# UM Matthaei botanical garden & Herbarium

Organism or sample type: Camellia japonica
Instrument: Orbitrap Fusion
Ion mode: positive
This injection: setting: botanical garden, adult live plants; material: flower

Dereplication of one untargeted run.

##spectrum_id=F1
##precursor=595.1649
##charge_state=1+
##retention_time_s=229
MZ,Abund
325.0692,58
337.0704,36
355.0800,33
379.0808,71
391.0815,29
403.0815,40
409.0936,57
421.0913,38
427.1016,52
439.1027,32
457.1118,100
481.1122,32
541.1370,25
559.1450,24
Vicenin 2, C27H30O15, [M+H]+, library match (level 2). SMILES O=c1cc(-c2ccc(O)cc2)oc2c(C3OC(CO)C(O)C(O)C3O)c(O)c(C3OC(CO)C(O)C(O)C3O)c(O)c12 The spectrum does not separate it from 5,7-dihydroxy-3-(4-hydroxyphenyl)-6,8-bis[3,4,5-trihydroxy-6-(hydroxymethyl)oxan-2-yl]chromen-4-one (O=c1c(-c2ccc(O)cc2)coc2c(C3OC(CO)C(O)C(O)C3O)c(O)c(C3OC(CO)C(O)C(O)C3O)c(O)c12).
Peak assignments: 337.0704 = C19H13O6+; 427.1016 = C22H19O9+; 457.1118 = C23H21O10+; 481.1122 = C25H21O10+; 559.1450 = C27H27O13+

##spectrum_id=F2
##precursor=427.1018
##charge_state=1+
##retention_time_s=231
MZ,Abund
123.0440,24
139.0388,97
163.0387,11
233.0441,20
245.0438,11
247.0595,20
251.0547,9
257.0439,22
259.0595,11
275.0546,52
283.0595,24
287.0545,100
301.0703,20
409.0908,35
Likely formula C22H18O9 ([M+H]+, ion C22H19O9+). Confidence 0.96.
Peak assignments: 123.0440 = C7H7O2+; 139.0388 = C7H7O3+; 163.0387 = C9H7O3+; 233.0441 = C12H9O5+; 245.0438 = C13H9O5+; 247.0595 = C13H11O5+; 251.0547 = C12H11O6+; 257.0439 = C14H9O5+; 259.0595 = C14H11O5+; 275.0546 = C14H11O6+; 283.0595 = C16H11O5+; 287.0545 = C15H11O6+; 301.0703 = C16H13O6+; 409.0908 = C22H17O8+

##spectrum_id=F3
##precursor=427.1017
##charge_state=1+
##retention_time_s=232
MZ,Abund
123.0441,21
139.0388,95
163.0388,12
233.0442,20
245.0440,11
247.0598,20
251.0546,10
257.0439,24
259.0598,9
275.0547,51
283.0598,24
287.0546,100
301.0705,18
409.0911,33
Likely formula C22H18O9 ([M+H]+, ion C22H19O9+). Confidence 0.96.
Peak assignments: 123.0441 = C7H7O2+; 139.0388 = C7H7O3+; 163.0388 = C9H7O3+; 233.0442 = C12H9O5+; 245.0440 = C13H9O5+; 247.0598 = C13H11O5+; 251.0546 = C12H11O6+; 257.0439 = C14H9O5+; 259.0598 = C14H11O5+; 275.0547 = C14H11O6+; 283.0598 = C16H11O5+; 287.0546 = C15H11O6+; 301.0705 = C16H13O6+; 409.0911 = C22H17O8+

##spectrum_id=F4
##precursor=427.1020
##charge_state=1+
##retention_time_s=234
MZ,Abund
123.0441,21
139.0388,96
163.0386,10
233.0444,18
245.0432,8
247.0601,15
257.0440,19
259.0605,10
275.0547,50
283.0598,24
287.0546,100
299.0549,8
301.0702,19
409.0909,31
Ion formula C22H19O9+; adduct and structure open. Confidence 1.00.
Peak assignments: 123.0441 = C7H7O2+; 139.0388 = C7H7O3+; 163.0386 = C9H7O3+; 233.0444 = C12H9O5+; 247.0601 = C13H11O5+; 257.0440 = C14H9O5+; 259.0605 = C14H11O5+; 275.0547 = C14H11O6+; 283.0598 = C16H11O5+; 287.0546 = C15H11O6+; 299.0549 = C16H11O6+; 301.0702 = C16H13O6+; 409.0909 = C22H17O8+

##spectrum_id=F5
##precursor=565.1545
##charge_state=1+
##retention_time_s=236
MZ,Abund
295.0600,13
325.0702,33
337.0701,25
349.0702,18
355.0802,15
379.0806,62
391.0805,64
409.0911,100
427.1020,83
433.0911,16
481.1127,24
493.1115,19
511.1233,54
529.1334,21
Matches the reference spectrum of Isoschaftoside. Formula C26H28O14, ion [M+H]+, structure o1c(-c2ccc(O)cc2)cc(=O)c2c(O)c(C3OCC(O)C(O)C3O)c(O)c(C3OC(CO)C(O)C(O)C3O)c12. Alternative with the same formula: Schaftoside (O=c1cc(-c2ccc(O)cc2)oc2c(C3OCC(O)C(O)C3O)c(O)c(C3OC(CO)C(O)C(O)C3O)c(O)c12).
Peak assignments: 295.0600 = C17H11O5+; 325.0702 = C18H13O6+; 337.0701 = C19H13O6+; 355.0802 = C19H15O7+; 427.1020 = C22H19O9+; 433.0911 = C24H17O8+; 481.1127 = C25H21O10+; 493.1115 = C26H21O10+; 511.1233 = C26H23O11+; 529.1334 = C26H25O12+

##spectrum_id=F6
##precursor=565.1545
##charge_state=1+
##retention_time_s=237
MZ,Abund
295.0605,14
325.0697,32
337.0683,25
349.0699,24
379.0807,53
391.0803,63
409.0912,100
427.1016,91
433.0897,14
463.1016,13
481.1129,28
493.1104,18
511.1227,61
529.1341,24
Isoschaftoside, C26H28O14, [M+H]+, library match (level 2). SMILES O=c1cc(-c2ccc(O)cc2)oc2c(C3OC(CO)C(O)C(O)C3O)c(O)c(C3OCC(O)C(O)C3O)c(O)c12 Could also be Schaftoside (O=c1cc(-c2ccc(O)cc2)oc2c(C3OCC(O)C(O)C3O)c(O)c(C3OC(CO)C(O)C(O)C3O)c(O)c12).
Peak assignments: 295.0605 = C17H11O5+; 325.0697 = C18H13O6+; 427.1016 = C22H19O9+; 463.1016 = C25H19O9+; 481.1129 = C25H21O10+; 511.1227 = C26H23O11+; 529.1341 = C26H25O12+

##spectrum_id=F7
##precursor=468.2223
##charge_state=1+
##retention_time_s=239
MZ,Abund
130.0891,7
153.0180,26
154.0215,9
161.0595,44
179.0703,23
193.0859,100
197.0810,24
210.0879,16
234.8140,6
Likely formula C23H30O9 ([M+NH4]+, ion C23H34NO9+). Confidence 0.95.
Peak assignments: 153.0180 = C7H5O4+; 161.0595 = C10H9O2+; 179.0703 = C10H11O3+; 193.0859 = C11H13O3+; 197.0810 = C10H13O4+; 210.0879 = C11H14O4+•
Ranked candidates for C23H30O9 [M+NH4]+: COc1cc(C(OC)C(CO)Oc2c(OC)cc(C=CCO)cc2OC)cc(OC)c1O (in silico): 5%; COc1cc(CC(O)C(CO)Oc2c(OC)cc(C=CCO)cc2OC)cc(OC)c1O: 4%; COCC=Cc1cc(OC)c(OC(CO)C(O)c2cc(OC)c(O)c(OC)c2)c(OC)c1 (in silico): 4%; something else: 87%

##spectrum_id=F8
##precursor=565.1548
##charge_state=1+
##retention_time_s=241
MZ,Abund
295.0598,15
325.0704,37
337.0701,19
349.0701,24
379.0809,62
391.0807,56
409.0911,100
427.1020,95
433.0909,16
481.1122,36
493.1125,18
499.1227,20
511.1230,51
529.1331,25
[M+H]+ of Isoschaftoside (C26H28O14); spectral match. O=c1cc(-c2ccc(O)cc2)oc2c(C3OC(CO)C(O)C(O)C3O)c(O)c(C3OCC(O)C(O)C3O)c(O)c12 The isomer Schaftoside (O=c1cc(-c2ccc(O)cc2)oc2c(C3OCC(O)C(O)C3O)c(O)c(C3OC(CO)C(O)C(O)C3O)c(O)c12) fits about as well.
Peak assignments: 295.0598 = C17H11O5+; 325.0704 = C18H13O6+; 337.0701 = C19H13O6+; 427.1020 = C22H19O9+; 433.0909 = C24H17O8+; 481.1122 = C25H21O10+; 493.1125 = C26H21O10+; 499.1227 = C25H23O11+; 511.1230 = C26H23O11+; 529.1331 = C26H25O12+

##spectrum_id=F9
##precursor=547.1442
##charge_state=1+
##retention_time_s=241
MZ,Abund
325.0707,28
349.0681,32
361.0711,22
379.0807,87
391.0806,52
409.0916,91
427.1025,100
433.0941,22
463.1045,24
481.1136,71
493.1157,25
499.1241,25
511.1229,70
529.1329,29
Ion formula C26H27O13+; adduct and structure open. Class: Flavonoids. Confidence 1.00.
Peak assignments: 325.0707 = C18H13O6+; 379.0807 = C21H15O7+; 409.0916 = C22H17O8+; 427.1025 = C22H19O9+; 481.1136 = C25H21O10+; 499.1241 = C25H23O11+; 511.1229 = C26H23O11+; 529.1329 = C26H25O12+

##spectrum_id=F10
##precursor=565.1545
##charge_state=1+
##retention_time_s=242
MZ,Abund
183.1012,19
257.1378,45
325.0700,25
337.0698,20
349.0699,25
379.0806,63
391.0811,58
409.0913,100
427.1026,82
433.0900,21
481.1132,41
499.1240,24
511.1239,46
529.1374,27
Neutral formula C26H28O14 ([M+H]+); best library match Isoschaftoside, SMILES c12c(O)c(C3OCC(O)C(O)C3O)c(O)c(C3OC(CO)C(O)C(O)C3O)c1oc(-c1ccc(O)cc1)cc2=O. The isomer Schaftoside (O=c1cc(-c2ccc(O)cc2)oc2c(C3OCC(O)C(O)C3O)c(O)c(C3OC(CO)C(O)C(O)C3O)c(O)c12) fits about as well.
Peak assignments: 325.0700 = C18H13O6+; 337.0698 = C19H13O6+; 427.1026 = C22H19O9+; 481.1132 = C25H21O10+; 499.1240 = C25H23O11+; 511.1239 = C26H23O11+

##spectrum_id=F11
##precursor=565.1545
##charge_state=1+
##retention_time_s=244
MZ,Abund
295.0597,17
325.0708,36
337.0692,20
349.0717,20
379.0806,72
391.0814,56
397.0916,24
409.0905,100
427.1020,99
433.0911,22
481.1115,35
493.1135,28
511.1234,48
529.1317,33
Putatively Isoschaftoside (C26H28O14, [M+H]+): Oc1ccc(-c2cc(=O)c3c(O)c(C4OCC(O)C(O)C4O)c(O)c(C4OC(CO)C(O)C(O)C4O)c3o2)cc1 Ambiguous: Schaftoside (O=c1cc(-c2ccc(O)cc2)oc2c(C3OCC(O)C(O)C3O)c(O)c(C3OC(CO)C(O)C(O)C3O)c(O)c12) fits too.
Peak assignments: 295.0597 = C17H11O5+; 325.0708 = C18H13O6+; 397.0916 = C21H17O8+; 427.1020 = C22H19O9+; 433.0911 = C24H17O8+; 481.1115 = C25H21O10+; 493.1135 = C26H21O10+; 511.1234 = C26H23O11+

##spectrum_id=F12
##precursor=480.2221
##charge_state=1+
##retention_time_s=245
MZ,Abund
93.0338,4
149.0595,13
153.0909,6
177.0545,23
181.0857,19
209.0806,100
Likely formula C24H30O9 ([M+NH4]+, ion C24H34NO9+). Confidence 0.97.
Peak assignments: 93.0338 = C6H5O+; 149.0595 = C9H9O2+; 153.0909 = C9H13O2+; 177.0545 = C10H9O3+; 181.0857 = C10H13O3+; 209.0806 = C11H13O4+

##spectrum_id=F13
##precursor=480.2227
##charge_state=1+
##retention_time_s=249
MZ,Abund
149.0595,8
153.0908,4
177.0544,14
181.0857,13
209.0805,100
Likely formula C24H30O9 ([M+NH4]+, ion C24H34NO9+). Confidence 0.96.
Peak assignments: 149.0595 = C9H9O2+; 153.0908 = C9H13O2+; 177.0544 = C10H9O3+; 181.0857 = C10H13O3+; 209.0805 = C11H13O4+

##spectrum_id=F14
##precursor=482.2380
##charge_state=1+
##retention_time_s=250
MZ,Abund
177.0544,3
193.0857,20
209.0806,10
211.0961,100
Likely formula C24H32O9 ([M+NH4]+, ion C24H36NO9+). Confidence 0.99.
Peak assignments: 193.0857 = C11H13O3+; 209.0806 = C11H13O4+; 211.0961 = C11H15O4+

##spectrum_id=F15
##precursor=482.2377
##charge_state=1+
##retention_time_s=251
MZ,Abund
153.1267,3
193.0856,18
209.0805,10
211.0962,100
Likely formula C24H32O9 ([M+NH4]+, ion C24H36NO9+). Confidence 0.99.
Peak assignments: 193.0856 = C11H13O3+; 209.0805 = C11H13O4+; 211.0962 = C11H15O4+

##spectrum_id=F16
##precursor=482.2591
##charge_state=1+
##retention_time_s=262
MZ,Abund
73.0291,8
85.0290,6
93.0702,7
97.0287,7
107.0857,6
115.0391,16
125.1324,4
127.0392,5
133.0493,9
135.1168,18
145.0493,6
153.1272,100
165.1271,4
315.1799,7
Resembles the [M+NH4]+ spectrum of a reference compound (CC(O)C=CC1C(C)CC(OC2OC(COC3OCC(O)(CO)C3O)C(O)C(O)C2O)CC1(C)C, m/z 524.3065); the precursor differs by -C3H6. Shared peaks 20, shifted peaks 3. Formula C21H36O11, [M+NH4]+. The link is tentative.
Peak assignments: 85.0290 = C4H5O2+; 93.0702 = C7H9+; 97.0287 = C5H5O2+; 107.0857 = C8H11+; 115.0391 = C5H7O3+; 127.0392 = C6H7O3+; 133.0493 = C5H9O4+; 135.1168 = C10H15+; 145.0493 = C6H9O4+; 153.1272 = C10H17O+; 315.1799 = C16H27O6+

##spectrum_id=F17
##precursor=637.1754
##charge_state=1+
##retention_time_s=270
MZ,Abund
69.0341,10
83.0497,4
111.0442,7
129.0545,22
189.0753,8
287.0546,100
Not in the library, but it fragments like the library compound (CC(=O)OC1C(C)OC(Oc2c(-c3ccc(O)cc3)oc3cc(OC4OC(C)C(O)C(O)C4O)cc(O)c3c2=O)C(O)C1O) offset by +15.9949 = +O. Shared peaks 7, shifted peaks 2. So [M+H]+ of C29H32O16. Probably an extra oxygen (hydroxylated or oxidized form); the site is not known. The scaffold is a hypothesis.
Peak assignments: 69.0341 = C4H5O+; 83.0497 = C5H7O+; 111.0442 = C6H7O2+; 129.0545 = C6H9O3+; 189.0753 = C8H13O5+; 287.0546 = C15H11O6+

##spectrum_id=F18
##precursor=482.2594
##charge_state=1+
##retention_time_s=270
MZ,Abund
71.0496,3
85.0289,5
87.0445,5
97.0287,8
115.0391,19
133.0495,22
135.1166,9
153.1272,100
Likely formula C21H36O11 ([M+NH4]+, ion C21H40NO11+). Confidence 0.98.
Peak assignments: 85.0289 = C4H5O2+; 87.0445 = C4H7O2+; 97.0287 = C5H5O2+; 115.0391 = C5H7O3+; 133.0495 = C5H9O4+; 135.1166 = C10H15+; 153.1272 = C10H17O+
Ranked candidates for C21H36O11 [M+NH4]+: C=CC1(C)CCC(C(C)(C)OC2OC(COC3OCC(O)(CO)C3O)C(O)C(O)C2O)O1: 13%; CC1(C)C2CCC(O)(COC3OC(COC4OCC(O)(CO)C4O)C(O)C(O)C3O)C1C2: 4%; CC1(C)OC2(C)CCC1CC2OC1OC(COC2OCC(O)(CO)C2O)C(O)C(O)C1O: 4%; Linalool oxide D 3-[apiosyl-(1->6)-glucoside], C=CC1(C)CCC(OC2OC(COC3OCC(O)(CO)C3O)C(O)C(O)C2O)C(C)(C)O1: 4%; something else: 75%

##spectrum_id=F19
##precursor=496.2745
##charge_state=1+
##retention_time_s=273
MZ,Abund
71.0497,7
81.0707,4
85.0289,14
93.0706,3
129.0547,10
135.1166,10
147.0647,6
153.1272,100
Likely formula C22H38O11 ([M+NH4]+, ion C22H42NO11+). Confidence 0.98.
Peak assignments: 71.0497 = C4H7O+; 85.0289 = C4H5O2+; 129.0547 = C6H9O3+; 135.1166 = C10H15+; 147.0647 = C6H11O4+; 153.1272 = C10H17O+

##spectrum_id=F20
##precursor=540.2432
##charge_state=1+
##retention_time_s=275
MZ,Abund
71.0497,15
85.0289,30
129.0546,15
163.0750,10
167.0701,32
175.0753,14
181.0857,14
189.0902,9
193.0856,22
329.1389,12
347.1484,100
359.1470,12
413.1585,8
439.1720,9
Likely formula C26H34O11 ([M+NH4]+, ion C26H38NO11+). Confidence 0.99.
Peak assignments: 71.0497 = C4H7O+; 85.0289 = C4H5O2+; 129.0546 = C6H9O3+; 163.0750 = C10H11O2+; 167.0701 = C9H11O3+; 175.0753 = C11H11O2+; 181.0857 = C10H13O3+; 189.0902 = C12H13O2+; 193.0856 = C11H13O3+; 329.1389 = C19H21O5+; 347.1484 = C19H23O6+; 413.1585 = C23H25O7+
